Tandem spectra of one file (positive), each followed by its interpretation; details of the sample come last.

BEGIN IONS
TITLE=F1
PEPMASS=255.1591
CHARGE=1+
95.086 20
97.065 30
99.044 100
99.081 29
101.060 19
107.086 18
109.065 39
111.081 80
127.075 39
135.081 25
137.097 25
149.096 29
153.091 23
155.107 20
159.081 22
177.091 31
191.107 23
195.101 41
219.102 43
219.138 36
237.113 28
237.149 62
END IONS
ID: The ion is C14H23O4+. Estimated probability 0.91. Elutes at 152 s.
Peak assignments: 95.086 = C7H11+; 97.065 = C6H9O+; 99.044 = C5H7O2+; 99.081 = C6H11O+; 101.060 = C5H9O2+; 107.086 = C8H11+; 109.065 = C7H9O+; 111.081 = C7H11O+; 127.075 = C7H11O2+; 135.081 = C9H11O+; 137.097 = C9H13O+; 149.096 = C10H13O+; 153.091 = C9H13O2+; 155.107 = C9H15O2+; 159.081 = C11H11O+ (loss of C3H12O3); 177.091 = C11H13O2+ (loss of C3H10O2); 191.107 = C12H15O2+ (loss of C2H8O2); 195.101 = C11H15O3+ (loss of C3H8O); 219.138 = C14H19O2+ (loss of 2 H2O); 237.149 = C14H21O3+ (loss of H2O)

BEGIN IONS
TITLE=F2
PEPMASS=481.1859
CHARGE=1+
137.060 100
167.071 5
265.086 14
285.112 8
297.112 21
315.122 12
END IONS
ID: Ion formula probably C27H29O8+. Estimated probability 0.86. Elutes at 152 s.
Peak assignments: 137.060 = C8H9O2+; 167.071 = C9H11O3+; 265.086 = C17H13O3+; 285.112 = C17H17O4+; 297.112 = C18H17O4+; 315.122 = C18H19O5+

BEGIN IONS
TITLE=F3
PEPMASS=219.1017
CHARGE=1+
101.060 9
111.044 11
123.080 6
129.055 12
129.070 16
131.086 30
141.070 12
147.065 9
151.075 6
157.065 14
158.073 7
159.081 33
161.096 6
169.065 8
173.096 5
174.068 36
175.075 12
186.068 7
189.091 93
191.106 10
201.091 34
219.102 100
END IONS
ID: The ion is C13H15O3+. Estimated probability 1.00. Elutes at 152 s.
Peak assignments: 101.060 = C5H9O2+; 111.044 = C6H7O2+; 123.080 = C8H11O+ (loss of C5H4O2); 129.055 = C6H9O3+ (loss of C7H6); 129.070 = C10H9+ (loss of C3H6O3); 131.086 = C10H11+ (loss of C3H4O3); 141.070 = C11H9+ (loss of C2H6O3); 151.075 = C9H11O2+ (loss of C4H4O); 157.065 = C11H9O+ (loss of C2H6O2); 159.081 = C11H11O+ (loss of C2H4O2); 161.096 = C11H13O+ (loss of C2H2O2); 169.065 = C12H9O+ (loss of CH6O2); 173.096 = C12H13O+ (loss of CH2O2); 174.068 = C11H10O2+•; 175.075 = C11H11O2+ (loss of C2H4O); 189.091 = C12H13O2+ (loss of CH2O); 191.106 = C12H15O2+ (loss of CO); 201.091 = C13H13O2+ (loss of H2O); 219.102 = C13H15O3+ (precursor)

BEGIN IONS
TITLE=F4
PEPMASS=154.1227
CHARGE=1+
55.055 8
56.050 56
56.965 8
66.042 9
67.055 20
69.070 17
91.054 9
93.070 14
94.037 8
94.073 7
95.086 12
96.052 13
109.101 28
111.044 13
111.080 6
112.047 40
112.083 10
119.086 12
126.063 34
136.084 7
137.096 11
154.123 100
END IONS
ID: The ion is C9H16NO+. Estimated probability 1.00. Elutes at 151 s.
Peak assignments: 55.055 = C4H7+ (loss of C5H9NO); 56.050 = C3H6N+ (loss of C6H10O); 67.055 = C5H7+ (loss of C4H9NO); 69.070 = C5H9+ (loss of C4H7NO); 91.054 = C7H7+ (loss of C2H9NO); 93.070 = C7H9+ (loss of C2H7NO); 95.086 = C7H11+ (loss of C2H5NO); 109.101 = C8H13+ (loss of CH3NO); 111.080 = C7H11O+ (loss of C2H5N); 119.086 = C9H11+ (loss of H2O + NH3); 137.096 = C9H13O+ (loss of NH3); 154.123 = C9H16NO+ (precursor)

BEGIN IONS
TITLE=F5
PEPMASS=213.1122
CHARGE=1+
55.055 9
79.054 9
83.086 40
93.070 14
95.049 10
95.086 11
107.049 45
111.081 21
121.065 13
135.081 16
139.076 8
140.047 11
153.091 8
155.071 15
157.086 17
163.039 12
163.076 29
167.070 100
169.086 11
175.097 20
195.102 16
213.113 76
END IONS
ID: The ion is C11H17O4+. Estimated probability 1.00. Elutes at 153 s.
Peak assignments: 55.055 = C4H7+; 79.054 = C6H7+; 83.086 = C6H11+; 93.070 = C7H9+; 95.049 = C6H7O+; 95.086 = C7H11+; 107.049 = C7H7O+; 111.081 = C7H11O+; 121.065 = C8H9O+ (loss of C3H8O3); 135.081 = C9H11O+ (loss of C2H6O3); 139.076 = C8H11O2+ (loss of C3H6O2); 140.047 = C7H8O3+•; 153.091 = C9H13O2+ (loss of C2H4O2); 155.071 = C8H11O3+ (loss of C3H6O); 157.086 = C8H13O3+ (loss of C3H4O); 163.076 = C10H11O2+ (loss of CH6O2); 167.070 = C9H11O3+ (loss of C2H6O); 169.086 = C9H13O3+ (loss of C2H4O); 175.097 = C8H15O4+ (loss of C3H2); 195.102 = C11H15O3+ (loss of H2O); 213.113 = C11H17O4+ (precursor)

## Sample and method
Species: Homo sapiens
Mass spectrometer: Q Exactive
Sample: material: skin swab
Project: Pharm vs Control Skin study
Accession: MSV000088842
